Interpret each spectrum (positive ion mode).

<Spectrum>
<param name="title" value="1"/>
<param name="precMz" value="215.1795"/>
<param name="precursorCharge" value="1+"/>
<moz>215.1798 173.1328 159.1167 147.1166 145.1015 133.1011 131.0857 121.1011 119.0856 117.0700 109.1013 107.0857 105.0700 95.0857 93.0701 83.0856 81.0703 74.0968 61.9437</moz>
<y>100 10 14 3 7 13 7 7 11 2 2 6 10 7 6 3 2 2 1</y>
<ann>"C16H23+ precursor" "C13H17+ (C3H6 lost)" "C12H15+ (C4H8 lost)" "C11H15+ (C5H8 lost)" "C11H13+ (C5H10 lost)" "C10H13+ (C6H10 lost)" "C10H11+ (C6H12 lost)" "C9H13+ (C7H10 lost)" "C9H11+ (C7H12 lost)" "C9H9+ (C7H14 lost)" "C8H13+" "C8H11+" "C8H9+" "C7H11+" "C7H9+" "C6H11+" "C6H9+" "" ""</ann>
</Spectrum>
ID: The ion is C16H23+. Estimated probability 1.00. Retention time: 345 s.

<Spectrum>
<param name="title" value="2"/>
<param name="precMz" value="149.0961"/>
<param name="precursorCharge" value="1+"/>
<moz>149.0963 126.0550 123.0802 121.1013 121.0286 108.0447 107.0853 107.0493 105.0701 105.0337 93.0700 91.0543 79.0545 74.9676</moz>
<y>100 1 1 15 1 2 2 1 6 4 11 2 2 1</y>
<ann>"C10H13O+ precursor" "" "C8H11O+ (C2H2 lost)" "C9H13+ (CO lost)" "" "" "C8H11+ (C2H2O lost)" "C7H7O+ (C3H6 lost)" "C8H9+ (C2H4O lost)" "C7H5O+ (C3H8 lost)" "C7H9+ (C3H4O lost)" "C7H7+ (C3H6O lost)" "C6H7+ (C4H6O lost)" ""</ann>
</Spectrum>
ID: The ion is C10H13O+. Estimated probability 1.00. Retention time: 353 s.

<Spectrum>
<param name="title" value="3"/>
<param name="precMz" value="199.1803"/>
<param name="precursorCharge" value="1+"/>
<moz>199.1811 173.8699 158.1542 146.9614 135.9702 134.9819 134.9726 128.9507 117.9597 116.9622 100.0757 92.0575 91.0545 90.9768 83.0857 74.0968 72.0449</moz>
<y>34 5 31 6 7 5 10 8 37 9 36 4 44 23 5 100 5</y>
<ann>"C11H23N2O+ precursor" "" "C9H20NO+ (C2H3N lost)" "" "" "" "" "" "" "" "C5H10NO+ (C6H13N lost)" "" "C7H7+" "" "C6H11+" "C4H12N+" "C3H6NO+"</ann>
</Spectrum>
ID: The ion is C11H23N2O+. Class: Organic carbonic acids and derivatives. Estimated probability 0.96. Retention time: 363 s.

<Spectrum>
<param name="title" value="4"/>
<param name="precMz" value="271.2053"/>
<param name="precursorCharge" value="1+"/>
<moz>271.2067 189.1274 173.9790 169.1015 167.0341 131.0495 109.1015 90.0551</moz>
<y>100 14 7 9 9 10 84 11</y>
<ann>"C19H27O+ precursor" "C13H17O+ (C6H10 lost)" "" "C13H13+" "" "C9H7O+" "C8H13+" ""</ann>
</Spectrum>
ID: The ion is C19H27O+. Estimated probability 0.91. Retention time: 369 s.

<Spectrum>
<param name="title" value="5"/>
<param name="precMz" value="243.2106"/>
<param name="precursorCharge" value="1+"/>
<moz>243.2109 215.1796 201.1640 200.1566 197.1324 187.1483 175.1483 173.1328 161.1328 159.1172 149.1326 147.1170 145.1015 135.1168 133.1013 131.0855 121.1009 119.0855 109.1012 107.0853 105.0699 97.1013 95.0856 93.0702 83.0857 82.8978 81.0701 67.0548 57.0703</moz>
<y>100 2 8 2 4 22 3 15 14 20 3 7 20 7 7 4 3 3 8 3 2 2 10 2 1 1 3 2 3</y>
<ann>"C18H27+ precursor" "C16H23+ (C2H4 lost)" "C15H21+ (C3H6 lost)" "" "" "C14H19+ (C4H8 lost)" "C13H19+ (C5H8 lost)" "C13H17+ (C5H10 lost)" "C12H17+ (C6H10 lost)" "C12H15+ (C6H12 lost)" "C11H17+ (C7H10 lost)" "C11H15+ (C7H12 lost)" "C11H13+ (C7H14 lost)" "C10H15+" "C10H13+" "C10H11+" "C9H13+" "C9H11+" "C8H13+" "C8H11+" "C8H9+" "C7H13+" "C7H11+" "C7H9+" "C6H11+" "" "C6H9+" "C5H7+" "C4H9+"</ann>
</Spectrum>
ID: The ion is C18H27+. Estimated probability 1.00. Retention time: 378 s.
Chance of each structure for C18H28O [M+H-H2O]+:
- CCC=CCC=CCC=CC=CC(O)CC=CCC (in silico): 0.04
- CCC=CCC=CC=CC(O)CC=CCC=CCC (in silico): 0.03
- CCC=CCC=CCC=CCC=CC=CC(O)CC (in silico): 0.03
- none of these: 0.90

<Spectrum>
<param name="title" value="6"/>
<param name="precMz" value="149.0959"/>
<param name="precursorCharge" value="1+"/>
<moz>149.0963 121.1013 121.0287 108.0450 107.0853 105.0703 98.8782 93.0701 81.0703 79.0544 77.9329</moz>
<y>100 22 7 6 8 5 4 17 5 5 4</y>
<ann>"C10H13O+ precursor" "C9H13+ (CO lost)" "" "" "C8H11+ (C2H2O lost)" "C8H9+ (C2H4O lost)" "" "C7H9+ (C3H4O lost)" "C6H9+ (C4H4O lost)" "C6H7+ (C4H6O lost)" ""</ann>
</Spectrum>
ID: The ion is C10H13O+. Estimated probability 1.00. Retention time: 391 s.
Chance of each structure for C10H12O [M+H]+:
- Mesitaldehyde, Cc1cc(C)c(C=O)c(C)c1: 0.05
- Cuminaldehyde, CC(C)c1ccc(C=O)cc1: 0.03
- 2,4,5-trimethylbenzaldehyde, Cc1cc(C)c(C=O)cc1C: 0.03
- none of these: 0.89

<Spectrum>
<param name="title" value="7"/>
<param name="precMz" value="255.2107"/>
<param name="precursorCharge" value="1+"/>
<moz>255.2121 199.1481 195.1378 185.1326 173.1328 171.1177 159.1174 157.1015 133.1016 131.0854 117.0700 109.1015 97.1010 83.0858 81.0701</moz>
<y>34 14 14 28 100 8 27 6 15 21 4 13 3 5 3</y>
<ann>"C19H27+ precursor" "C15H19+ (C4H8 lost)" "" "C14H17+ (C5H10 lost)" "C13H17+ (C6H10 lost)" "C13H15+ (C6H12 lost)" "C12H15+ (C7H12 lost)" "C12H13+ (C7H14 lost)" "C10H13+" "C10H11+" "C9H9+" "C8H13+" "" "C6H11+" ""</ann>
</Spectrum>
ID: The ion is C19H27+. Estimated probability 1.00. Retention time: 418 s.
Chance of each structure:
- 18-Norabieta-8,11,13-trien-4-ol, CC(C)c1ccc2c(c1)CCC1C(C)(O)CCCC21C as [M+H-H2O]+: 0.31
- C=C1CCCC2(C)c3ccc(C(C)C)cc3CCC12 as [M+H]+: 0.17
- CC1=CCC2(C)c3ccc(C(C)C)cc3CCC2C1 as [M+H]+: 0.04
- none of these: 0.48

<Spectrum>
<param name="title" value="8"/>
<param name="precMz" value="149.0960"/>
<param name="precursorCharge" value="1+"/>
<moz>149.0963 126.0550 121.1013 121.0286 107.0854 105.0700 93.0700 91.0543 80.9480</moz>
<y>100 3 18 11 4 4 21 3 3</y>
<ann>"C10H13O+ precursor" "" "C9H13+ (CO lost)" "" "C8H11+ (C2H2O lost)" "C8H9+ (C2H4O lost)" "C7H9+ (C3H4O lost)" "C7H7+ (C3H6O lost)" ""</ann>
</Spectrum>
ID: The ion is C10H13O+. Estimated probability 1.00. Retention time: 425 s.
Chance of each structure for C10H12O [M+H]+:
- Mesitaldehyde, Cc1cc(C)c(C=O)c(C)c1: 0.05
- Cuminaldehyde, CC(C)c1ccc(C=O)cc1: 0.03
- 2,4,5-trimethylbenzaldehyde, Cc1cc(C)c(C=O)cc1C: 0.03
- none of these: 0.89

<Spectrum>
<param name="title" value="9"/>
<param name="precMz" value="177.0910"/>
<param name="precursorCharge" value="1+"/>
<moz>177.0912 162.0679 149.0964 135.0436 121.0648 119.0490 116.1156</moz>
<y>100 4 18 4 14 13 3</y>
<ann>"C11H13O2+ precursor" "C10H10O2+•" "C10H13O+ (CO lost)" "C8H7O2+ (C3H6 lost)" "C8H9O+ (C3H4O lost)" "C8H7O+ (C3H6O lost)" ""</ann>
</Spectrum>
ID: The ion is C11H13O2+. Estimated probability 1.00. Retention time: 426 s.

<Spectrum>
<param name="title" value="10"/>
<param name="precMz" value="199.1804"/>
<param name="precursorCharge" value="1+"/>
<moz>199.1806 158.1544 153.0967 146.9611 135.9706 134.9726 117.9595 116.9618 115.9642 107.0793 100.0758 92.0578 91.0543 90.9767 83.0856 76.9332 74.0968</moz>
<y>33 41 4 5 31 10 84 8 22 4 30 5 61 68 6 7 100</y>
<ann>"C11H23N2O+ precursor" "C9H20NO+ (C2H3N lost)" "" "" "" "" "" "" "" "" "C5H10NO+ (C6H13N lost)" "" "C7H7+" "" "C6H11+" "" "C4H12N+"</ann>
</Spectrum>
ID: The ion is C11H23N2O+. Class: Organic carbonic acids and derivatives. Estimated probability 0.96. Retention time: 429 s.

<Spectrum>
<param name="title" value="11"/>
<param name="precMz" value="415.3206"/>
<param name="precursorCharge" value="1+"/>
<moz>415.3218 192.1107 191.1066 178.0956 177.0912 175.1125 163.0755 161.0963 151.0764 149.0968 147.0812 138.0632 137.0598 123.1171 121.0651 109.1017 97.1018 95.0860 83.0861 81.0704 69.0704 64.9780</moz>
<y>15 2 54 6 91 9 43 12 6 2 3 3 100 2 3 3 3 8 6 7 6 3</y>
<ann>"C27H43O3+ precursor" "" "C12H15O2+" "" "C11H13O2+" "C12H15O+" "C10H11O2+" "C11H13O+" "C9H11O2+" "" "" "" "C8H9O2+" "" "" "" "" "C7H11+" "C6H11+" "C6H9+" "C5H9+" ""</ann>
</Spectrum>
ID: The ion is C27H43O3+. Class: Prenol lipids. Estimated probability 0.99. Retention time: 478 s.

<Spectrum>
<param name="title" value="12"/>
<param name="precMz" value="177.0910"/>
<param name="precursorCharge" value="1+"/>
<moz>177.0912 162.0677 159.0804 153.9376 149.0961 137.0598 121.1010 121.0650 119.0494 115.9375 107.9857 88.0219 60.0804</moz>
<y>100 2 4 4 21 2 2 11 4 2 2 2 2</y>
<ann>"C11H13O2+ precursor" "" "C11H11O+ (H2O lost)" "" "C10H13O+ (CO lost)" "C8H9O2+ (C3H4 lost)" "C9H13+ (C2O2 lost)" "C8H9O+ (C3H4O lost)" "C8H7O+ (C3H6O lost)" "" "" "" ""</ann>
</Spectrum>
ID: The ion is C11H13O2+. Estimated probability 1.00. Retention time: 479 s.

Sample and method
Species: Rattus norvegicus
Instrument: Q Exactive
Preparation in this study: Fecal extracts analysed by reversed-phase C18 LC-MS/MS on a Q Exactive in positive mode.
Treatment: prebiotic diet
Material: feces
Setting: chronic disruption of rhythms
Dataset: ONR Primary - Rat - fecal
